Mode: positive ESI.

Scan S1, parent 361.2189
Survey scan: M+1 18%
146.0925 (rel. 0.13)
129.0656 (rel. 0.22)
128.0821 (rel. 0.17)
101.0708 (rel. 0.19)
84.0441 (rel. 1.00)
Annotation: Formula C14H28N6O5 ([M+H]+), rings plus double bonds: 4. No structure assigned. RT = 6.0 min Collision energy 50.

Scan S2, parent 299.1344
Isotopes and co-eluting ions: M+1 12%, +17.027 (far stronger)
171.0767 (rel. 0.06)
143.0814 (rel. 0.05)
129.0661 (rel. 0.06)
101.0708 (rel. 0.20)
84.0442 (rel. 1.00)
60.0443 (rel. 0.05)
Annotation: The ion is C12H19N4O5+. Likely class: Carboxylic acids and derivatives. Confidence 0.99. RT = 6.0 min Collision energy 50.

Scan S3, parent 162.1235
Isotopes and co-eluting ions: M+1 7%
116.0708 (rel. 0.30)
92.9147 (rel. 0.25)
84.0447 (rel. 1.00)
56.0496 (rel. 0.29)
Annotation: The ion is C6H16N3O2+. Confidence 0.98. RT = 6.2 min Collision energy 50.

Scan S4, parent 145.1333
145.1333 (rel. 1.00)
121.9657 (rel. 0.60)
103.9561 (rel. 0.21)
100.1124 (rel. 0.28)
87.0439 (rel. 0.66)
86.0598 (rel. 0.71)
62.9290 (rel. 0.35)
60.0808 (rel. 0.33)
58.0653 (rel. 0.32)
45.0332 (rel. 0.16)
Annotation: The ion is C7H17N2O+. Confidence 0.99. RT = 6.3 min Collision energy 50.
Ranked candidates for C7H17N2O [M]+: 16% [2-(ethylamino)-2-oxoethyl]-trimethylazanium, CCNC(=O)C[N+](C)(C)C; 6% 4-aminobutanoyl(trimethyl)azanium, C[N+](C)(C)C(=O)CCCN; 5% [2-(dimethylamino)-2-oxoethyl]-trimethylazanium, CN(C)C(=O)C[N+](C)(C)C; 4% [(2S)-1-amino-1-oxobutan-2-yl]-trimethylazanium, CCC(C(N)=O)[N+](C)(C)C; 69% something else

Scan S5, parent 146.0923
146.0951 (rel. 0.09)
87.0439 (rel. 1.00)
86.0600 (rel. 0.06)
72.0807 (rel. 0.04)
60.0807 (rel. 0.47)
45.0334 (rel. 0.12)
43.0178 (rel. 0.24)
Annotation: Level 3: C5H11N3O2 | [M+H]+ | 4-guanidinobutanoic acid or isomer | N=C(N)NCCCC(=O)O. Class: Organic acids and derivatives > Carboxylic acids and derivatives. RT = 6.6 min Collision energy 50.

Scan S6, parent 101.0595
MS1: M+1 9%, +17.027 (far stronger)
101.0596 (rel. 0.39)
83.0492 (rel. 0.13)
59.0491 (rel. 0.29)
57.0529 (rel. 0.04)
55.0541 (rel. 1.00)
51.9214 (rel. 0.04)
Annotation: C5H9O2+; most likely C5H8O2 as [M+H]+. No structure assigned. Confidence 0.99. RT = 6.9 min Collision energy 50.
Ranked candidates for C5H8O2 [M+H]+: 44% 5-valerolactone, O=C1CCCCO1; 5% Gamma-Valerolactone, CC1CCC(=O)O1; 51% something else

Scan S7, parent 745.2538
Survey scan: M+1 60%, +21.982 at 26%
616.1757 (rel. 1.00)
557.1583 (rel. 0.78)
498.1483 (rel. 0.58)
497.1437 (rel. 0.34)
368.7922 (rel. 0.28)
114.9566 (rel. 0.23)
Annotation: No confident match or formula. RT = 7.0 min Collision energy 50.

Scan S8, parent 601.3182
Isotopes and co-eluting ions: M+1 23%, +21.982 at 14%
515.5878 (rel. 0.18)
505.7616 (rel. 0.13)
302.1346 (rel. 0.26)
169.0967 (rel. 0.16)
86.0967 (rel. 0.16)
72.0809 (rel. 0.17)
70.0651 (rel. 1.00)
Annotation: C26H45N6O10+; most likely C26H44N6O10 as [M+H]+. No structure assigned. Confidence 0.98. RT = 7.2 min Collision energy 50.

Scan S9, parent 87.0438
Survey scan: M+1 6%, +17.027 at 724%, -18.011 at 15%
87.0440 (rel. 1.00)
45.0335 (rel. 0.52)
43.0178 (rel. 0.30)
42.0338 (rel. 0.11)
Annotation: The ion is C4H7O2+. Possibly formed in the source. Confidence 0.98. RT = 7.7 min Collision energy 50.

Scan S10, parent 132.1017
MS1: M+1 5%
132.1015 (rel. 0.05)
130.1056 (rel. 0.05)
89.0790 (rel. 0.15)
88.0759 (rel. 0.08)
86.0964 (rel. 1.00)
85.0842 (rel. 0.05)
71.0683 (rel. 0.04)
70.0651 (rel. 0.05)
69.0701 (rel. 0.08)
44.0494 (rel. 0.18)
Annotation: C6H13NO2, [M+H]+: Leucine or an isomer (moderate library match). CC(C)CC(N)C(=O)O The spectrum does not separate it from Norleucine (CCCCC(N)C(=O)O). (Organic acids and derivatives > Carboxylic acids and derivatives). RT = 7.8 min Collision energy 50.

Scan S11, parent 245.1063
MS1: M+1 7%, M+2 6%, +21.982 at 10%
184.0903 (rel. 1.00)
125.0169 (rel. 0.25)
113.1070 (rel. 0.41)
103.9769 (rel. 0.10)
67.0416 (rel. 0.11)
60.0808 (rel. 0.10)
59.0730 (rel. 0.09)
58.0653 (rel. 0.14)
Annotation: The ion is C9H17N4O2S+. Confidence 0.95. RT = 8.8 min Collision energy 50.

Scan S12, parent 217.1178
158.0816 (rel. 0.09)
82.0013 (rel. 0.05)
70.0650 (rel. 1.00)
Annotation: The ion is C9H17N2O4+. Likely class: Carboxylic acids and derivatives. Confidence 1.00. RT = 9.2 min Collision energy 50.
Ranked candidates for C9H16N2O4 [M+H]+: 30% 2,5-Bis(acetylamino)pentanoic acid, CC(=O)NCCCC(NC(C)=O)C(=O)O; 70% something else

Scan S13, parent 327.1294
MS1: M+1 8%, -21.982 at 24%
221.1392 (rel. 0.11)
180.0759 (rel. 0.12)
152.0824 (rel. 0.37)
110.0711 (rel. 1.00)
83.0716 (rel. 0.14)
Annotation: C13H19N4O6+; most likely C13H18N4O6 as [M+H]+. No structure assigned. Likely class: Carboxylic acids and derivatives. Confidence 0.99. RT = 9.5 min Collision energy 50.
Ranked candidates for C13H18N4O6 [M+H]+: 14% CC(=O)NC(Cc1cnc[nH]1)C(=O)NC(CCC(=O)O)C(=O)O (in silico); 86% something else

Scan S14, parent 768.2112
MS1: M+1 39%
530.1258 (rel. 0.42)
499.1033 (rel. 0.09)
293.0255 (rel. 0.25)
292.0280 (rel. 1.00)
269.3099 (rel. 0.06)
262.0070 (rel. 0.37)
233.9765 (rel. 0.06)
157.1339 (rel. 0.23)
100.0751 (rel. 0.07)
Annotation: Not annotated. RT = 9.6 min Collision energy 50.

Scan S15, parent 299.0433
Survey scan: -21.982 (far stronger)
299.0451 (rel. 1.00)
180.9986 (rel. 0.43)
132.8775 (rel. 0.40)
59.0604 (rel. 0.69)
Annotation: The ion is C8H17KN2NaO4S+. Another ion of the same compound would help confirm this. Confidence 0.96. RT = 9.8 min Collision energy 50.

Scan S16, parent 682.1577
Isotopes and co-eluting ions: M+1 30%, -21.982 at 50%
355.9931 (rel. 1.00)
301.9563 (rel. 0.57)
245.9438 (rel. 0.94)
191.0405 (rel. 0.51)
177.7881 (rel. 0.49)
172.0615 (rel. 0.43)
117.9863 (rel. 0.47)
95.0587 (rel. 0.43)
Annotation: C28H32BrF3N7O5+ fits the precursor and fragments; [M+H]+ of C28H31BrF3N7O5. Structure not assigned. RT = 10.0 min Collision energy 50.

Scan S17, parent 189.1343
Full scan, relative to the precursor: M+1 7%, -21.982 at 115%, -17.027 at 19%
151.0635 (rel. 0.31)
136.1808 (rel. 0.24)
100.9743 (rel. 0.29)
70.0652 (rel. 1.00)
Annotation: The ion is C7H17N4O2+. Confidence 0.92. RT = 10.4 min Collision energy 50.
Ranked candidates for C7H16N4O2 [M+H]+: 15% Targinine, CNC(=N)NCCCC(N)C(=O)O; 85% something else

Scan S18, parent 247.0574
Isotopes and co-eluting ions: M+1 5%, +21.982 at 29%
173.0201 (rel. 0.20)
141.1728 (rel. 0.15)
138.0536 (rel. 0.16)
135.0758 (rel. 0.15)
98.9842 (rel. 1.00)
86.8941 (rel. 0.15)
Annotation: The ion is C6H16O8P+. Confidence 0.92. RT = 10.5 min Collision energy 50.
Ranked candidates for C6H15O8P [M+H]+: 46% glycero-3-phospho-(1'-glycerol), O=P(O)(OCC(O)CO)OCC(O)CO; 4% O=P(O)(OCC(O)CO)OC(CO)CO; 50% something else

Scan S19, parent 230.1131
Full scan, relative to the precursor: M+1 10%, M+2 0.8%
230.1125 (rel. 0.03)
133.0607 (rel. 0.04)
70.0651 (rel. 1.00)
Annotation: The ion is C9H16N3O4+. Likely class: Carboxylic acids and derivatives. Confidence 0.95. RT = 10.6 min Collision energy 50.
Ranked candidates for C9H15N3O4 [M+H]+: 30% Pro-Gly-Gly, O=C(O)CNC(=O)CNC(=O)C1CCCN1; 6% prolylasparagine, NC(=O)CC(NC(=O)C1CCCN1)C(=O)O; 64% something else

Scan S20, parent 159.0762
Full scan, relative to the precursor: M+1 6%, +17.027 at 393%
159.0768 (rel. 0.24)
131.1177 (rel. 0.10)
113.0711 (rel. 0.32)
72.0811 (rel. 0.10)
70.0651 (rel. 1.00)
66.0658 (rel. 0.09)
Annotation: The ion is C6H11N2O3+. Confidence 1.00. RT = 10.9 min Collision energy 50.

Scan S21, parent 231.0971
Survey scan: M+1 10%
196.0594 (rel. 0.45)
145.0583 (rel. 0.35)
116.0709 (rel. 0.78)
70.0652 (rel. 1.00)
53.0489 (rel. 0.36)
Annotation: The ion is C9H15N2O5+. Confidence 0.97. RT = 11.1 min Collision energy 50.
Ranked candidates for C9H14N2O5 [M+H]+: 26% Aspartyl-proline, NC(CC(=O)O)C(=O)N1CCCC1C(=O)O; 74% something else

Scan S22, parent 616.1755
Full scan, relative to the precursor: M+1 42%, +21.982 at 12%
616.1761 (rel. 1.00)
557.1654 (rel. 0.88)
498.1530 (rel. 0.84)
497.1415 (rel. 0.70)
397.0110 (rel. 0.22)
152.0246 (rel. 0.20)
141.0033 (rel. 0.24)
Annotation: Level 4: C27H24F3N7O7 | [M+H]+. RT = 11.3 min Collision energy 50.

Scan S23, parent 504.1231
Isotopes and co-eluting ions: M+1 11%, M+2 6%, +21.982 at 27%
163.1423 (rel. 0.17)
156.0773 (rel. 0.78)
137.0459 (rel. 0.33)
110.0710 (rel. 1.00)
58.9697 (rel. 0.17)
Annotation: Level 4: C24H21F2N5O3 | [M+K]+. RT = 12.1 min Collision energy 50.

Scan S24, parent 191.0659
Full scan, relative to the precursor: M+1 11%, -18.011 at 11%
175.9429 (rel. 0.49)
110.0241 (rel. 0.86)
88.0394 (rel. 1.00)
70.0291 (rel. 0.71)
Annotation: The ion is C6H11N2O5+. Likely class: Carboxylic acids and derivatives. Confidence 0.98. RT = 12.7 min Collision energy 50.
Ranked candidates for C6H10N2O5 [M+H]+: 40% NC(CC(=O)O)C(=O)NCC(=O)O; 7% Glycyl-dl-aspartic acid, NCC(=O)NC(CC(=O)O)C(=O)O; 7% H-ASP(GLY-OH)-OH, NC(CC(=O)NCC(=O)O)C(=O)O; 46% something else

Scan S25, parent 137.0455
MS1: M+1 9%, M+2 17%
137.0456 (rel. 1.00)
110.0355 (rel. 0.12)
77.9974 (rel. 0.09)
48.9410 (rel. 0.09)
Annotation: The ion is C5H5N4O+. Possibly formed in the source. Confidence 0.92. RT = 12.7 min Collision energy 50.

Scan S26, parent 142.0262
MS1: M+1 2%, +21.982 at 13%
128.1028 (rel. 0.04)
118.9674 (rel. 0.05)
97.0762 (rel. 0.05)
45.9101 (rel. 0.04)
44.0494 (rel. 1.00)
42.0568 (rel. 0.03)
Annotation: The ion is C2H9NO4P+. Confidence 1.00. RT = 12.9 min Collision energy 50.
Ranked candidates for C2H8NO4P [M+H]+: 30% Ethanolamine phosphate, NCCOP(=O)(O)O; 70% something else

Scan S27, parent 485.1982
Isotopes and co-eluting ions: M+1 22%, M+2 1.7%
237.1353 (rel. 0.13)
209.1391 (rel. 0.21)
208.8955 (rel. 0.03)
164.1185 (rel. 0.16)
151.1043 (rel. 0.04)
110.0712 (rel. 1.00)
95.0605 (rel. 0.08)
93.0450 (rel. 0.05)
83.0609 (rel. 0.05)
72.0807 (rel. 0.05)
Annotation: The ion is C19H29N6O9+. Likely class: Polypeptides. Confidence 0.99. RT = 13.4 min Collision energy 50.

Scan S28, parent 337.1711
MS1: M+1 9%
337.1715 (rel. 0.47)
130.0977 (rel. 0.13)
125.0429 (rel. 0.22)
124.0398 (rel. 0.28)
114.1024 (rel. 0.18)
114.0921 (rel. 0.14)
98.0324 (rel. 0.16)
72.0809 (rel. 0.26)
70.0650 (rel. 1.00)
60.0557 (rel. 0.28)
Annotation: C12H25N4O7+; most likely C12H24N4O7 as [M+H]+. No structure assigned. Confidence 0.92. RT = 13.6 min Collision energy 50.
Ranked candidates for C12H24N4O7 [M+H]+: 4% NC(N)=NCCCC(NCC(=O)C(O)C(O)C(O)CO)C(=O)O; 4% N2-Fructopyranosylarginine, N=C(N)NCCCC(NCC1(O)OCC(O)C(O)C1O)C(=O)O; 4% NC(N)=NCCCC(N)C(=O)OCC1OC(O)C(O)C(O)C1O; 88% something else

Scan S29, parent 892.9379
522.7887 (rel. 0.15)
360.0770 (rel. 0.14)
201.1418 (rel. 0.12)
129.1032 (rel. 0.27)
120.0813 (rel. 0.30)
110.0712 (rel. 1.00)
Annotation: Not annotated. RT = 13.8 min Collision energy 50.

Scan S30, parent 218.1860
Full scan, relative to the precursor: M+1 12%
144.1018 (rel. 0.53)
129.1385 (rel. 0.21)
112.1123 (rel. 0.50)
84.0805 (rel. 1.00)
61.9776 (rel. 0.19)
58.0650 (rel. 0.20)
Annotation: C10H24N3O2+; most likely C10H23N3O2 as [M+H]+. No structure assigned. Confidence 0.98. RT = 13.8 min Collision energy 50.
Ranked candidates for C10H23N3O2 [M+H]+: 35% Spermic acid 1, NCCCNCCCCNCCC(=O)O; 4% 3-hydroxypropionyl spermidine, NCCCNCCCCNC(=O)CCO; 3% N-[4-(3-aminopropylamino)butyl]-2-methoxyacetamide, COCC(=O)NCCCCNCCCN; 58% something else

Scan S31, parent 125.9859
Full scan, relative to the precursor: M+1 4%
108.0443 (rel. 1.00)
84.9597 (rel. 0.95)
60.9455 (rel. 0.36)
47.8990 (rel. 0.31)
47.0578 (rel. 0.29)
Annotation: No confident match or formula. RT = 14.0 min Collision energy 50.

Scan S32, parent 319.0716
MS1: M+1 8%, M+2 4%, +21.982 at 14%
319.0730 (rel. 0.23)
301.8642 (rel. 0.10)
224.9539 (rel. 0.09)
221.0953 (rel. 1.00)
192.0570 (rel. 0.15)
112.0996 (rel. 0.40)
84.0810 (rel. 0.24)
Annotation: C8H20N2O7PS+; most likely C8H19N2O7PS as [M+H]+. No structure assigned. Likely class: Organic phosphoric acids and derivatives. Confidence 0.95. RT = 15.2 min Collision energy 50.
Ranked candidates for C8H19N2O7PS [M+H]+: 24% O=P(O)(O)OCCN1CCN(CCS(=O)(=O)O)CC1 (in silico); 76% something else

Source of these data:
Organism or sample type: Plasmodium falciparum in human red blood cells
Acquired on: Thermo Orbitrap Exploris 240
Strain: PfD7-GFP
Health: infected
Time: 8 h
Material: red blood cells
Treatment: vehicle (DMSO)
Sample: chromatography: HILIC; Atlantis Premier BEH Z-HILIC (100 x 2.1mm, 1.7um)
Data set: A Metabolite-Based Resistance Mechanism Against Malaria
